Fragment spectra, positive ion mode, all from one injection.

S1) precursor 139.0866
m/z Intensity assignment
83.0604 58 C4H7N2+ loss of C3H4O
84.0809 14 C5H10N+ loss of C2HNO
93.0698 12
94.0651 263 C6H8N+ loss of CH3NO
96.0681 44
96.0807 24 C6H10N+ loss of HNCO
97.0759 27 C5H9N2+ loss of C2H2O
110.0839 16
111.0554 13 C5H7N2O+ loss of C2H4
111.0916 52 C6H11N2+ loss of CO
112.0756 9
121.0760 21 C7H9N2+ loss of H2O
124.0630 26
139.0865 999 C7H11N2O+ precursor
Annotation: Composition C7H11N2O+; not identified further. Retention time: 1.2 min.

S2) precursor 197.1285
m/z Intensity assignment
83.0494 643 C5H7O+
84.0446 330 C4H6NO+
84.0810 555 C5H10N+
85.0762 224 C4H9N2+
86.0965 341 C5H12N+
94.0653 337 C6H8N+
120.0809 479 C8H10N+ loss of C2H7NO2
129.1023 239 C6H13N2O+ loss of C4H4O
138.0915 313 C8H12NO+ loss of C2H5NO
140.0707 687 C7H10NO2+ loss of C3H7N
151.0866 545 C8H11N2O+ loss of C2H6O
152.1072 283 C9H14NO+ loss of CH3NO
179.1183 437 C10H15N2O+ loss of H2O
197.1287 999 C10H17N2O2+ precursor
Annotation: Composition C10H17N2O2+; not identified further. Retention time: 1.7 min.

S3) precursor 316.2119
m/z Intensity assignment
81.0700 60 C6H9+
84.0808 42 C5H10N+
95.0854 11
102.0913 999 C5H12NO+
115.0388 43 C5H7O3+
123.1167 229 C9H15+
128.1068 42 C7H14NO+
133.0493 12
184.1694 19
316.2115 442 C16H30NO5+ precursor
Annotation: Likely formula C16H29NO5 ([M+H]+, ion C16H30NO5+). Likely class: Fatty Acyls. Retention time: 1.7 min.
Structure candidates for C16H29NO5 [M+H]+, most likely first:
  COC(=O)CCC(=O)OCCN1C(C)(C)CC(O)CC1(C)C (0.11)
  CC1(C)CC(OC(=O)CCCC(=O)O)CC(C)(C)N1CCO (in silico) (0.03)
  COC(=O)CCC(=O)OC1CC(C)(C)N(CCO)C(C)(C)C1 (in silico) (0.03)
  other (0.83)

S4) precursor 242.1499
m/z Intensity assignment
84.0445 302 C4H6NO+
86.0965 710 C5H12N+
113.0709 19
115.0867 17
129.0658 104 C5H9N2O2+
129.1022 145 C6H13N2O+
131.1179 24
141.0659 102 C6H9N2O2+
152.1070 17
196.1121 44
197.1284 999 C10H17N2O2+ loss of CH3NO
225.1234 154 C11H17N2O3+ loss of NH3
227.1307 62
242.1537 159
Annotation: Composition C11H20N3O3+; not identified further. Likely class: Carboxylic acids and derivatives. Retention time: 1.4 min.
Structure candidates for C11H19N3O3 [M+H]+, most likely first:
  CC(C)CC1NC(=O)C(CCC(N)=O)NC1=O (0.30)
  CC(C)CC(NC(=O)C1CCC(=O)N1)C(N)=O (0.06)
  CC(C)CC(N)C(=O)NC(=O)C1CCC(=O)N1 (in silico) (0.03)
  other (0.61)

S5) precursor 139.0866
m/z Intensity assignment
79.0543 7 C6H7+ loss of CH4N2O
82.0652 165 C5H8N+ loss of C2H3NO
83.0605 14 C4H7N2+ loss of C3H4O
93.0698 8
94.0287 17 C5H4NO+ loss of C2H7N
94.0651 43 C6H8N+ loss of CH3NO
96.0807 23 C6H10N+ loss of HNCO
97.0396 37 C4H5N2O+ loss of C3H6
108.0444 89 C6H6NO+ loss of CH5N
111.0553 44 C5H7N2O+ loss of C2H4
111.0918 20 C6H11N2+ loss of CO
121.0760 19 C7H9N2+ loss of H2O
122.0601 8 C7H8NO+ loss of NH3
139.0865 999 C7H11N2O+ precursor
Annotation: Composition C7H11N2O+; not identified further. Retention time: 1.5 min.

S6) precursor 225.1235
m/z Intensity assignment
84.0445 565 C4H6NO+
86.0965 999 C5H12N+
98.0599 39
113.0709 25
126.0547 31
129.0658 106 C5H9N2O2+ loss of C6H8O
141.0657 101 C6H9N2O2+ loss of C5H8O
152.1071 28
179.1182 26
183.0763 32
197.1284 389 C10H17N2O2+ loss of CO
207.1133 44 C11H15N2O2+ loss of H2O
207.1488 38
225.1248 127 C11H17N2O3+ precursor
Annotation: Composition C11H17N2O3+; not identified further. Likely class: Carboxylic acids and derivatives. Retention time: 1.4 min.

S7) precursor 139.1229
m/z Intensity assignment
83.0605 44 C4H7N2+ loss of C4H8
84.0810 10
93.0698 10
94.0651 288 C6H8N+ loss of C2H7N
96.0682 50
96.0807 17 C6H10N+ loss of C2H5N
97.0650 9
97.0760 25 C5H9N2+ loss of C3H6
111.0553 10
111.0917 43 C6H11N2+ loss of C2H4
112.0758 10
121.0760 19
124.0631 43
139.1228 999 C8H15N2+ precursor
Annotation: Composition C8H15N2+; not identified further. Retention time: 1.2 min.

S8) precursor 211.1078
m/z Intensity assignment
84.0809 31 C5H10N+
98.0601 52 C5H8NO+
99.0442 54 C5H7O2+
100.0393 36 C4H6NO2+
152.1069 42 C9H14NO+ loss of CHNO2
165.1024 113 C9H13N2O+ loss of CH2O2
166.1226 37
169.0974 81 C8H13N2O2+ loss of C2H2O
183.1130 35 C9H15N2O2+ loss of CO
193.0972 107 C10H13N2O2+ loss of H2O
193.1338 54
194.1155 98
196.0845 35 C9H12N2O3+•
211.1080 999 C10H15N2O3+ precursor
Annotation: Composition C10H15N2O3+; not identified further. Retention time: 1.8 min.

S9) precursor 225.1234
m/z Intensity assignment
84.0445 500 C4H6NO+
84.0809 71 C5H10N+
86.0965 999 C5H12N+
96.0445 32
112.0394 73 C5H6NO2+
126.0549 32
129.0658 101 C5H9N2O2+ loss of C6H8O
141.0656 72 C6H9N2O2+ loss of C5H8O
151.1227 36
179.1179 238 C10H15N2O+ loss of CH2O2
197.1284 270 C10H17N2O2+ loss of CO
207.1129 353 C11H15N2O2+ loss of H2O
207.1500 32
225.1238 489 C11H17N2O3+ precursor
Annotation: Composition C11H17N2O3+; not identified further. Retention time: 1.5 min.

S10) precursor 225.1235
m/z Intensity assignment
84.0445 602 C4H6NO+
86.0965 999 C5H12N+
113.0709 22
126.0548 15
129.0658 111 C5H9N2O2+ loss of C6H8O
139.0865 20
141.0656 79 C6H9N2O2+ loss of C5H8O
152.1071 26
163.0390 78
179.1180 17
197.1284 415 C10H17N2O2+ loss of CO
207.1127 28
207.1487 19
225.1245 125 C11H17N2O3+ precursor
Annotation: Composition C11H17N2O3+; not identified further. Likely class: Carboxylic acids and derivatives. Retention time: 1.2 min.

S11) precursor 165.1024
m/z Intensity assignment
82.0653 50 C5H8N+ loss of C4H5NO
94.0652 26 C6H8N+ loss of C3H5NO
96.0808 27 C6H10N+ loss of C3H3NO
106.0652 43 C7H8N+ loss of C2H5NO
109.0761 30 C6H9N2+ loss of C3H4O
120.0808 198 C8H10N+ loss of CH3NO
122.0964 49 C8H12N+ loss of HNCO
124.0759 27 C7H10NO+ loss of C2H3N
134.0603 27 C8H8NO+ loss of CH5N
137.0596 64
137.1073 121 C8H13N2+ loss of CO
148.0758 50 C9H10NO+ loss of NH3
148.1120 103
165.1023 999 C9H13N2O+ precursor
Annotation: Composition C9H13N2O+; not identified further. Retention time: 1.6 min.

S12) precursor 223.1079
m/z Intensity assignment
84.0808 16
120.0808 999 C8H10N+ phenylalanine immonium
131.0488 17 C9H7O+ loss of C2H8N2O2
149.0597 21 C9H9O2+ (*C(Cc1ccccc1)C(=O)O)
163.0865 12
166.0863 599 C9H12NO2+ (*NC(Cc1ccccc1)C(=O)O)
177.1022 239 C10H13N2O+ loss of CH2O2
177.1379 13
185.0820 50
186.0899 150
195.1123 12
205.0973 35 C11H13N2O2+ loss of H2O
205.1321 36
223.1072 113 C11H15N2O3+ precursor
Annotation: [M+H]+ of Glycyl-L-phenylalanine (C11H14N2O3); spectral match. NCC(=O)NC(Cc1ccccc1)C(=O)O. Compound class: Organic acids and derivatives / Carboxylic acids and derivatives. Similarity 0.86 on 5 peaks. Retention time: 0.9 min.

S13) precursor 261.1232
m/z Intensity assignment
86.0602 391 C4H8NO+
86.0966 25
114.0552 20 C5H8NO2+
120.0809 999 C8H10N+
158.0964 21
160.1123 34 C11H14N+
170.0690 34
170.0964 62 C12H12N+ loss of C2H5NO3
174.0912 29
187.1231 185 C12H15N2+ loss of C2H2O3
215.1182 254 C13H15N2O+ loss of CH2O2
233.1285 112
243.1123 44
261.1232 625 C14H17N2O3+ precursor
Annotation: C14H16N2O3, [M+H]+: cyclo(-L-Phe-D-6-Hyp) or an isomer (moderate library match). O=C1C(Cc2ccccc2)NC(=O)C2(O)CCCN12. Belongs to Organic acids and derivatives > Carboxylic acids and derivatives. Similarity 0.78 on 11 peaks. Retention time: 1.8 min.

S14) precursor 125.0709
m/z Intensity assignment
79.0544 16
80.0497 90 C5H6N+ loss of CH3NO
81.0144 19
82.0652 999 C5H8N+ loss of HNCO
83.0605 27
94.0288 46 C5H4NO+ loss of CH5N
97.0396 18
97.0652 28
97.0760 69 C5H9N2+ loss of CO
98.0600 17
107.0607 15
108.0444 799 C6H6NO+ loss of NH3
110.0472 18
125.0709 739 C6H9N2O+ precursor
Annotation: Likely formula C6H8N2O ([M+H]+, ion C6H9N2O+). Retention time: 1.0 min.

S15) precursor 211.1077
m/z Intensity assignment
84.0809 25 C5H10N+
86.0601 21 C4H8NO+
110.0965 25 C7H12N+
114.0549 26 C5H8NO2+ loss of C5H7NO
137.1072 16 C8H13N2+ loss of C2H2O3
139.0866 75 C7H11N2O+ loss of C3H4O2
141.1022 14 C7H13N2O+ loss of C3H2O2
153.1020 15 C8H13N2O+ loss of C2H2O2
165.1023 142 C9H13N2O+ loss of CH2O2
181.1333 14
183.1128 27 C9H15N2O2+ loss of CO
193.0971 34 C10H13N2O2+ loss of H2O
193.1333 26
211.1078 999 C10H15N2O3+ precursor
Annotation: Composition C10H15N2O3+; not identified further. Retention time: 1.2 min.
Structure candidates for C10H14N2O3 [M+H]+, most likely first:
  Cyclic-Pro-hyp, O=C1C2CC(O)CN2C(=O)C2CCCN12 (0.11)
  other (0.89)

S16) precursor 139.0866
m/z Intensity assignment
80.0496 52 C5H6N+ loss of C2H5NO
83.0605 14 C4H7N2+ loss of C3H4O
93.0699 29
94.0652 72 C6H8N+ loss of CH3NO
96.0807 75 C6H10N+ loss of HNCO
97.0760 159 C5H9N2+ loss of C2H2O
98.0600 107 C5H8NO+ loss of C2H3N
111.0917 65 C6H11N2+ loss of CO
112.0756 14 C6H10NO+ loss of HCN
121.0759 18 C7H9N2+ loss of H2O
122.0600 18 C7H8NO+ loss of NH3
122.0963 14
124.0631 20 C6H8N2O+•
139.0865 999 C7H11N2O+ precursor
Annotation: Composition C7H11N2O+; not identified further. Retention time: 1.0 min.

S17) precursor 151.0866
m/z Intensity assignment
82.0653 101 C5H8N+ loss of C3H3NO
94.0651 20 C6H8N+ loss of C2H3NO
95.0603 23 C5H7N2+ loss of C3H4O
106.0652 57 C7H8N+ loss of CH3NO
107.0855 24
108.0807 42 C7H10N+ loss of HNCO
109.0760 46 C6H9N2+ loss of C2H2O
110.0600 57 C6H8NO+ loss of C2H3N
123.0916 58 C7H11N2+ loss of CO
124.0758 18 C7H10NO+ loss of HCN
128.0193 22
134.0600 55 C8H8NO+ loss of NH3
134.0963 75
151.0866 999 C8H11N2O+ precursor
Annotation: Composition C8H11N2O+; not identified further. Retention time: 1.1 min.

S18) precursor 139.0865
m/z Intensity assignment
80.0497 23 C5H6N+ loss of C2H5NO
83.0605 81 C4H7N2+ loss of C3H4O
93.0698 28
94.0651 108 C6H8N+ loss of CH3NO
96.0807 100 C6H10N+ loss of HNCO
97.0651 20 C6H9O+ loss of CH2N2
97.0760 57 C5H9N2+ loss of C2H2O
98.0600 29 C5H8NO+ loss of C2H3N
110.0839 21
111.0554 16 C5H7N2O+ loss of C2H4
111.0917 59 C6H11N2+ loss of CO
122.0600 21 C7H8NO+ loss of NH3
124.0630 33 C6H8N2O+•
139.0865 999 C7H11N2O+ precursor
Annotation: Composition C7H11N2O+; not identified further. Retention time: 1.1 min.

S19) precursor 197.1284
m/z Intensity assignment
84.0445 199 C4H6NO+
86.0965 197 C5H12N+
98.0600 21 C5H8NO+ loss of C5H9NO
100.0756 50 C5H10NO+ loss of C5H7NO
124.1120 66 C8H14N+ loss of C2H3NO2
129.0658 29 C5H9N2O2+ loss of C5H8
141.1385 51 C8H17N2+ loss of C2O2
152.1069 37 C9H14NO+ loss of CH3NO
154.0738 19
169.1335 200 C9H17N2O+ loss of CO
179.0816 21
179.1177 24 C10H15N2O+ loss of H2O
180.1017 32 C10H14NO2+ loss of NH3
197.1283 999 C10H17N2O2+ precursor
Annotation: Composition C10H17N2O2+; not identified further. Retention time: 1.3 min.

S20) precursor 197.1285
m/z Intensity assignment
84.0446 999 C4H6NO+
86.0965 935 C5H12N+
96.0444 45 C5H6NO+
113.0710 63 C5H9N2O+ loss of C5H8O
129.0659 154
138.0914 17 C8H12NO+ loss of C2H5NO
141.0658 85 C6H9N2O2+ loss of C4H8
151.0862 29 C8H11N2O+ loss of C2H6O
152.0708 42 C8H10NO2+ loss of C2H7N
152.1071 101 C9H14NO+ loss of CH3NO
169.1330 17 C9H17N2O+ loss of CO
179.1181 26 C10H15N2O+ loss of H2O
180.1020 22 C10H14NO2+ loss of NH3
197.1282 199 C10H17N2O2+ precursor
Annotation: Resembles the [M+H]+ spectrum of a known compound (C=CC=CC(=O)NCCCCCN, m/z 183.1492); the precursor differs by +O -H2. Likely C10H16N2O2, observed as [M+H]+. Probably CH2 oxidized to a carbonyl; the site is not known. The link is tentative. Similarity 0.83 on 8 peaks. Retention time: 1.8 min.

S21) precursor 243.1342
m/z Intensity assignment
84.0445 700 C4H6NO+
84.0808 16
86.0965 999 C5H12N+
102.0913 35
113.0709 18
123.1167 11
129.0658 84 C5H9N2O2+
132.1018 666 C6H14NO2+
141.0658 74 C6H9N2O2+
152.1070 16
197.1283 552 C10H17N2O2+ loss of CH2O2
225.1233 25
243.1331 112 C11H19N2O4+ precursor
Annotation: Composition C11H19N2O4+; not identified further. Likely class: Carboxylic acids and derivatives. Retention time: 1.8 min.

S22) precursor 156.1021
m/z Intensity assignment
86.0965 999 C5H12N+ loss of C3H2O2
96.0808 32
97.0648 36
98.0600 91 C5H8NO+ loss of C3H6O
110.0601 58 C6H8NO+ loss of C2H6O
110.0965 50 C7H12N+ loss of CH2O2
112.0756 34
114.0551 37
114.0914 228 C6H12NO+ loss of C2H2O
128.1075 29
128.1181 221
138.0914 207 C8H12NO+ loss of H2O
139.0756 38
156.1019 810 C8H14NO2+ precursor
Annotation: Likely formula C8H13NO2 ([M+H]+, ion C8H14NO2+). Retention time: 0.9 min.

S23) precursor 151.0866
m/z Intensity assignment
80.0496 28 C5H6N+ loss of C3H5NO
82.0653 45 C5H8N+ loss of C3H3NO
94.0287 21 C5H4NO+ loss of C3H7N
95.0603 33 C5H7N2+ loss of C3H4O
106.0651 173 C7H8N+ loss of CH3NO
107.0855 35
108.0807 93 C7H10N+ loss of HNCO
109.0760 39 C6H9N2+ loss of C2H2O
123.0916 112 C7H11N2+ loss of CO
124.0758 61 C7H10NO+ loss of HCN
128.0192 30
134.0600 73 C8H8NO+ loss of NH3
134.0964 51
151.0865 999 C8H11N2O+ precursor
Annotation: Composition C8H11N2O+; not identified further. Retention time: 1.4 min.

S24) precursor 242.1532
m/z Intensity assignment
84.0445 86 C4H6NO+
84.0809 14
86.0965 250 C5H12N+
129.0658 44
129.1022 149
141.0658 28
145.1335 12
196.1120 268 C14H14N+ loss of C2H6O
197.1284 278
197.1647 13
224.1411 9
225.1230 42
227.1306 389 C15H17NO+•
242.1537 999 C16H20NO+ precursor
Annotation: Composition C16H20NO+; not identified further. Retention time: 1.5 min.

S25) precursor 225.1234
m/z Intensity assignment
84.0445 577 C4H6NO+
86.0965 999 C5H12N+
96.0443 11
98.0602 17
113.0709 26
129.0658 103 C5H9N2O2+ loss of C6H8O
141.0657 84 C6H9N2O2+ loss of C5H8O
152.1070 25
163.0390 30
197.1284 400 C10H17N2O2+ loss of CO
207.1130 12
225.1241 88 C11H17N2O3+ precursor
Annotation: Composition C11H17N2O3+; not identified further. Likely class: Carboxylic acids and derivatives. Retention time: 1.3 min.

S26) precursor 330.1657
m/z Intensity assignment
84.0445 199 C4H6NO+
86.0602 14
86.0965 519 C5H12N+
88.0394 101 C3H6NO2+
105.0660 20
106.0499 999 C3H8NO3+
113.0709 17
116.0705 11
129.0659 76 C5H9N2O2+
141.0659 76 C6H9N2O2+
197.1284 631 C10H17N2O2+
201.1235 32
225.1235 108 C11H17N2O3+
312.1543 111 C14H22N3O5+ loss of H2O
Annotation: Composition C14H24N3O6+; not identified further. Likely class: Carboxylic acids and derivatives. Retention time: 1.2 min.
Structure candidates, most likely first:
  Glu-Leu-Ser, CC(C)CC(NC(=O)C(N)CCC(=O)O)C(=O)NC(CO)C(=O)O as [M+H-H2O]+ (0.12)
  CC(C)CC(NC(=O)C1CCC(=O)N1)C(=O)NC(CO)C(=O)O as [M+H]+ (in silico) (0.07)
  Glu-Ile-Ser, CCC(C)C(NC(=O)C(N)CCC(=O)O)C(=O)NC(CO)C(=O)O as [M+H-H2O]+ (0.04)
  other (0.77)

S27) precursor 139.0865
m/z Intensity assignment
83.0605 17 C4H7N2+ loss of C3H4O
94.0288 40 C5H4NO+ loss of C2H7N
94.0652 167 C6H8N+ loss of CH3NO
96.0681 15
96.0809 27 C6H10N+ loss of HNCO
97.0395 12 C4H5N2O+ loss of C3H6
97.0760 17 C5H9N2+ loss of C2H2O
110.0475 31 C5H6N2O+•
111.0554 38 C5H7N2O+ loss of C2H4
111.0916 30 C6H11N2+ loss of CO
121.0759 28 C7H9N2+ loss of H2O
122.0599 16 C7H8NO+ loss of NH3
124.0631 44 C6H8N2O+•
139.0865 999 C7H11N2O+ precursor
Annotation: Likely formula C7H10N2O ([M+H]+, ion C7H11N2O+). Retention time: 1.3 min.

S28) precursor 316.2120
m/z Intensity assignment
81.0700 56 C6H9+
84.0809 40
102.0913 999 C5H12NO+
115.0389 43 C5H7O3+
123.1168 226 C9H15+
128.1070 37
133.0495 14
184.1696 19
316.2117 512 C16H30NO5+ precursor
Annotation: Likely formula C16H29NO5 ([M+H]+, ion C16H30NO5+). Likely class: Fatty Acyls. Retention time: 1.6 min.
Structure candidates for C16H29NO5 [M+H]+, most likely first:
  COC(=O)CCC(=O)OCCN1C(C)(C)CC(O)CC1(C)C (0.11)
  CC1(C)CC(OC(=O)CCCC(=O)O)CC(C)(C)N1CCO (in silico) (0.03)
  COC(=O)CCC(=O)OC1CC(C)(C)N(CCO)C(C)(C)C1 (in silico) (0.03)
  other (0.83)

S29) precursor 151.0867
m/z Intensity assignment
80.0496 24 C5H6N+ loss of C3H5NO
82.0653 28 C5H8N+ loss of C3H3NO
95.0603 16 C5H7N2+ loss of C3H4O
96.0444 17 C5H6NO+ loss of C3H5N
106.0652 97 C7H8N+ loss of CH3NO
107.0855 19
108.0808 58 C7H10N+ loss of HNCO
109.0762 40 C6H9N2+ loss of C2H2O
123.0917 120 C7H11N2+ loss of CO
124.0757 22 C7H10NO+ loss of HCN
128.0194 19
134.0600 31 C8H8NO+ loss of NH3
134.0965 22
151.0866 999 C8H11N2O+ precursor
Annotation: Composition C8H11N2O+; not identified further. Retention time: 1.5 min.

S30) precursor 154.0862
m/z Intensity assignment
83.0492 46 C5H7O+ loss of C3H5NO
84.0809 398 C5H10N+ loss of C3H2O2
94.0651 35 C6H8N+ loss of C2H4O2
96.0442 50 C5H6NO+ loss of C3H6O
98.0965 41 C6H12N+ loss of C2O2
108.0807 53 C7H10N+ loss of CH2O2
109.0762 42
110.0601 58 C6H8NO+ loss of C2H4O
112.0394 42 C5H6NO2+ loss of C3H6
112.0757 215 C6H10NO+ loss of C2H2O
126.0550 28 C6H8NO2+ loss of C2H4
126.0914 293 C7H12NO+ loss of CO
136.0757 220 C8H10NO+ loss of H2O
154.0865 999 C8H12NO2+ precursor
Annotation: Composition C8H12NO2+; not identified further. Retention time: 1.0 min.

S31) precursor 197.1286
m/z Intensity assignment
84.0445 999 C4H6NO+
86.0965 987 C5H12N+
94.0652 254 C6H8N+
98.0601 152 C5H8NO+ loss of C5H9NO
129.0659 138 C5H9N2O2+ loss of C5H8
138.0912 137 C8H12NO+ loss of C2H5NO
151.0865 112 C8H11N2O+ loss of C2H6O
152.1072 244 C9H14NO+ loss of CH3NO
169.1337 148 C9H17N2O+ loss of CO
179.0813 128
179.1177 132 C10H15N2O+ loss of H2O
180.1020 118 C10H14NO2+ loss of NH3
180.1383 121
197.1285 888 C10H17N2O2+ precursor
Annotation: Composition C10H17N2O2+; not identified further. Retention time: 1.6 min.

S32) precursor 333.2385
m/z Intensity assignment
86.0602 41 C4H8NO+
86.0965 37 C5H12N+
104.0706 60 C4H10NO2+
110.0714 31
118.0496 35 C4H8NO3+
120.0808 83 C8H10N+
140.1437 58 C9H18N+
154.1592 172 C10H20N+
168.1381 47 C10H18NO+
177.1023 35 C10H13N2O+
197.1650 247 C11H21N2O+
259.2017 385 C13H27N2O3+ loss of C3H6O2
271.2015 226 C14H27N2O3+ loss of C2H6O2
333.2380 999 C16H33N2O5+ precursor
Annotation: Likely formula C16H32N2O5 ([M+H]+, ion C16H33N2O5+). Likely class: Carboxylic acids and derivatives. Retention time: 2.0 min.

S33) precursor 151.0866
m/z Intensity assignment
80.0497 21 C5H6N+ loss of C3H5NO
82.0653 140 C5H8N+ loss of C3H3NO
94.0652 46 C6H8N+ loss of C2H3NO
95.0605 25 C5H7N2+ loss of C3H4O
106.0652 51 C7H8N+ loss of CH3NO
107.0855 27
108.0807 74 C7H10N+ loss of HNCO
109.0760 58 C6H9N2+ loss of C2H2O
110.0600 46 C6H8NO+ loss of C2H3N
123.0916 61 C7H11N2+ loss of CO
124.0757 27 C7H10NO+ loss of HCN
134.0601 61 C8H8NO+ loss of NH3
134.0964 69
151.0866 999 C8H11N2O+ precursor
Annotation: Composition C8H11N2O+; not identified further. Retention time: 1.3 min.

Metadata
Organism or sample type: Homo sapiens
Acquired on: Q Exactive
Preparation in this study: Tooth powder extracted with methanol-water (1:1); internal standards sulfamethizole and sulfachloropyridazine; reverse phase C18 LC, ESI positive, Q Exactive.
Extract: methanol-water (1:1)
Clinical group: no disease reported
Material: tooth powder
Method: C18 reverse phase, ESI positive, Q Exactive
Dataset: phase2 1000 teeth
Repository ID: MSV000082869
